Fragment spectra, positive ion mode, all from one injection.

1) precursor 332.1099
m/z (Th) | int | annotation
288.1199 | 10.1 | 
270.1096 | 100.0 | C14H17NNaO3+ (loss of CH2O3)
248.1277 | 21.8 | C14H18NO3+ (loss of CHNaO3)
244.0957 | 4.8 | C12H15NNaO3+ (loss of C3H4O3)
173.1284 | 9.4 | 
170.0793 | 13.9 | C6H13NNaO3+
169.0759 | 9.5 | 
Call: The ion is C15H19NNaO6+. This ion alone may not settle the call. Eluted at 2.6 min.

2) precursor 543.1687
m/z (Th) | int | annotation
543.1655 | 24.8 | C22H32NaO14+ (precursor)
283.0786 | 100.0 | C11H16NaO7+
265.0683 | 35.9 | C11H14NaO6+
247.0578 | 20.2 | C11H12NaO5+
Call: The ion is C22H32NaO14+. Eluted at 2.7 min.

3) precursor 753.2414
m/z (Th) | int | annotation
753.2418 | 100.0 | C29H46NaO21+ (precursor)
677.2260 | 2.3 | C27H42NaO18+ (loss of C2H4O3)
591.1885 | 2.0 | C23H36NaO16+
527.1577 | 19.9 | C18H32NaO16+
509.1475 | 20.5 | C18H30NaO15+
467.1384 | 2.2 | C16H28NaO14+
429.1378 | 2.3 | C17H26NaO11+
365.1052 | 6.0 | C12H22NaO11+
347.0945 | 5.1 | C12H20NaO10+
217.0473 | 3.4 | C10H10NaO4+
Call: Ion C29H46NaO21+, likely [M+Na]+ of C29H46O21; structure open. Eluted at 2.7 min.

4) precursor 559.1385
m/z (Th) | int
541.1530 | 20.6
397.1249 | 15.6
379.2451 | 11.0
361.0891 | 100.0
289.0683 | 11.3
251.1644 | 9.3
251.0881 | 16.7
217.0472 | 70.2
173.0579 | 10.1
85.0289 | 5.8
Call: No annotation. Eluted at 3.1 min.

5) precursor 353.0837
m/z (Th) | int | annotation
353.0840 | 100.0 | C14H18NaO9+ (precursor)
224.0919 | 6.8 | 
221.0418 | 59.9 | C9H10NaO5+
214.1308 | 5.1 | 
195.0652 | 16.6 | C10H11O4+
191.0700 | 17.5 | C11H11O3+
177.0549 | 6.7 | C10H9O3+
155.0314 | 40.7 | C5H8NaO4+
130.0498 | 10.7 | 
85.0289 | 4.5 | C4H5O2+
Call: Ion C14H18NaO9+, likely [M+Na]+ of C14H18O9; structure open. Eluted at 2.9 min.

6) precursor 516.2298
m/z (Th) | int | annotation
231.0499 | 41.0 | C9H11O7+
159.0289 | 14.7 | C6H7O5+
145.0495 | 44.9 | C6H9O4+
140.0680 | 25.5 | 
127.0391 | 100.0 | C6H7O3+
109.0287 | 38.1 | C6H5O2+
105.0185 | 84.8 | C3H5O4+
97.0288 | 49.5 | C5H5O2+
87.0082 | 23.7 | C3H3O3+
85.0289 | 74.4 | C4H5O2+
Call: Ion C20H38NO14+, likely [M+NH4]+ of C20H34O14; structure open. Eluted at 3.2 min.

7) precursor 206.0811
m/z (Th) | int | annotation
206.0810 | 100.0 | C11H12NO3+ (precursor)
192.0656 | 2.8 | C10H10NO3+ (loss of CH2)
191.0575 | 4.5 | C10H9NO3+•
174.0549 | 23.9 | C10H8NO2+ (loss of CH4O)
147.0677 | 6.1 | C9H9NO+•
146.0600 | 15.5 | C9H8NO+ (loss of C2H4O2)
122.0599 | 2.2 | C7H8NO+ (loss of C4H4O2)
118.0652 | 3.1 | C8H8N+ (loss of C3H4O3)
95.0496 | 1.8 | C6H7O+
94.0655 | 2.3 | C6H8N+
Call: The ion is C11H12NO3+. Eluted at 2.6 min.

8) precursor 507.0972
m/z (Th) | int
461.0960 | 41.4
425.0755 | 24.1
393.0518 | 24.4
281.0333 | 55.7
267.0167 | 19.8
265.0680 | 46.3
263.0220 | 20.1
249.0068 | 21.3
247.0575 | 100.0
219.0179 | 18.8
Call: Not annotated. Eluted at 2.6 min.

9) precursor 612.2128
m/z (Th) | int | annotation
261.0973 | 27.4 | C11H17O7+
243.0858 | 14.2 | C11H15O6+
225.0751 | 13.8 | 
133.0493 | 14.0 | C5H9O4+
129.0546 | 45.2 | C6H9O3+
115.0393 | 43.4 | C5H7O3+
97.0288 | 54.9 | C5H5O2+
87.0446 | 16.8 | C4H7O2+
85.0289 | 100.0 | C4H5O2+
83.0498 | 15.6 | C5H7O+
Call: Ion C24H38NO17+, likely [M+NH4]+ of C24H34O17; structure open. Likely class: Organooxygen compounds. Eluted at 2.7 min.

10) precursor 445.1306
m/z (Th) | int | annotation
445.1312 | 100.0 | C17H26NaO12+ (precursor)
427.1208 | 26.2 | C17H24NaO11+ (loss of H2O)
267.0837 | 5.8 | C11H16NaO6+
249.0731 | 5.5 | C11H14NaO5+
231.0630 | 1.7 | C11H12NaO4+
219.0472 | 1.8 | C6H12NaO7+
217.0470 | 12.6 | C10H10NaO4+
201.0368 | 2.2 | C6H10NaO6+
Call: Ion C17H26NaO12+, likely [M+Na]+ of C17H26O12; structure open. Likely class: Prenol lipids. Eluted at 2.8 min.

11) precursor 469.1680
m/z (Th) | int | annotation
469.1665 | 100.0 | C20H30NaO11+ (precursor)
353.0849 | 0.8 | C14H18NaO9+
337.0918 | 0.7 | 
337.0525 | 10.4 | C13H14NaO9+
307.1141 | 2.3 | 
221.0419 | 1.8 | C9H10NaO5+
203.0313 | 13.0 | C9H8NaO4+
181.0494 | 6.9 | C9H9O4+
157.0106 | 0.9 | C4H6NaO5+
155.0312 | 0.6 | C5H8NaO4+
Call: Ion C20H30NaO11+, likely [M+Na]+ of C20H30O11; structure open. Likely class: Organooxygen compounds. This ion alone may not settle the call. Eluted at 3.0 min.

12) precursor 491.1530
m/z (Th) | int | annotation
491.1519 | 46.6 | C22H28NaO11+ (precursor)
267.0836 | 5.3 | C11H16NaO6+
266.0758 | 22.3 | C11H15NaO6+•
205.0470 | 100.0 | C9H10NaO4+
Call: Ion C22H28NaO11+, likely [M+Na]+ of C22H28O11; structure open. Eluted at 3.1 min.
Possible structures for C22H28O11 [M+Na]+ (probability): 19% COc1cc(C(=O)C(CO)Oc2c(OC)cc(C(O)C(O)CO)cc2OC)cc(OC)c1O (in silico); 81% other

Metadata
Species: Stachytarpheta cayennensis
Instrument: Q Exactive
Material: plant
Latitude and longitude as deposited: 21.64 N, 158.06 W
Method: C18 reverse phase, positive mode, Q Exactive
Extract: methanol-water (4:1)
Dataset: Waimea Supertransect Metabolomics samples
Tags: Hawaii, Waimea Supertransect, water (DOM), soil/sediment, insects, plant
